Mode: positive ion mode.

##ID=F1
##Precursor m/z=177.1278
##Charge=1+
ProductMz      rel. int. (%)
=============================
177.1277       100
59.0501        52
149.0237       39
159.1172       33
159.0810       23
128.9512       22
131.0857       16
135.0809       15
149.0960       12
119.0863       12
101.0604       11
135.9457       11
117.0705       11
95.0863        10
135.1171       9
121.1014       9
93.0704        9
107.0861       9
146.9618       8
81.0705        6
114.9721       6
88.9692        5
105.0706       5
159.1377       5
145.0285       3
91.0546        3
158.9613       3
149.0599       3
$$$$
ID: Ion formula C12H17O+; adduct and structure open. RT 12.6 min.
Annotated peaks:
m/z 59.0501 C3H7O+
m/z 81.0705 C6H9+ (loss of C6H8O)
m/z 91.0546 C7H7+ (loss of C5H10O)
m/z 93.0704 C7H9+ (loss of C5H8O)
m/z 95.0863 C7H11+ (loss of C5H6O)
m/z 105.0706 C8H9+ (loss of C4H8O)
m/z 107.0861 C8H11+ (loss of C4H6O)
m/z 117.0705 C9H9+ (loss of C3H8O)
m/z 119.0863 C9H11+ (loss of C3H6O)
m/z 121.1014 C9H13+ (loss of C3H4O)
m/z 131.0857 C10H11+ (loss of C2H6O)
m/z 135.0809 C9H11O+ (loss of C3H6)
m/z 135.1171 C10H15+ (loss of C2H2O)
m/z 149.0960 C10H13O+ (loss of C2H4)
m/z 159.1172 C12H15+ (loss of H2O)
m/z 177.1277 C12H17O+ (precursor)

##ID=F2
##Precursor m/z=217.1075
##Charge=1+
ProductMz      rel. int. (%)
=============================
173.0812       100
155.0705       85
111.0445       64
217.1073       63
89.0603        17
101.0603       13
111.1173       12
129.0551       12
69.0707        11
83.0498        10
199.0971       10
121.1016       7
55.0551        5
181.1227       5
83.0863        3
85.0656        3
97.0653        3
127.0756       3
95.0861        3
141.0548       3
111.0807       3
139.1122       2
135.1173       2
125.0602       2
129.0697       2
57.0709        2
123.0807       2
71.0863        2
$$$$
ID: Ion formula C10H17O5+; adduct and structure open. RT 12.6 min.
Annotated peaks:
m/z 55.0551 C4H7+
m/z 69.0707 C5H9+
m/z 83.0498 C5H7O+
m/z 89.0603 C4H9O2+
m/z 101.0603 C5H9O2+
m/z 111.0445 C6H7O2+
m/z 111.1173 C8H15+
m/z 121.1016 C9H13+ (loss of CH4O5)
m/z 129.0551 C6H9O3+ (loss of C4H8O2)
m/z 155.0705 C8H11O3+ (loss of C2H6O2)
m/z 173.0812 C8H13O4+ (loss of C2H4O)
m/z 199.0971 C10H15O4+ (loss of H2O)
m/z 217.1073 C10H17O5+ (precursor)

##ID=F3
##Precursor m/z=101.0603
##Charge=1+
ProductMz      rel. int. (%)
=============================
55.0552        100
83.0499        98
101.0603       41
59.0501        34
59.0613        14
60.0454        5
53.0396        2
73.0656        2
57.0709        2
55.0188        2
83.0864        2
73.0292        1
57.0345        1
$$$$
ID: Ion formula C5H9O2+; adduct and structure open. Class: Lactones. RT 12.6 min.
Annotated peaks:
m/z 55.0552 C4H7+ (loss of CH2O2)
m/z 59.0501 C3H7O+ (loss of C2H2O)
m/z 83.0499 C5H7O+ (loss of H2O)
m/z 101.0603 C5H9O2+ (precursor)

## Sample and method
Source given for the study: C57BL/6
Mass spectrometer: Q-Exactive
Study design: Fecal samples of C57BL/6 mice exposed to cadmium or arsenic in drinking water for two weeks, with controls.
This injection: method: nanoLC Q-Exactive positive DDA
Dataset: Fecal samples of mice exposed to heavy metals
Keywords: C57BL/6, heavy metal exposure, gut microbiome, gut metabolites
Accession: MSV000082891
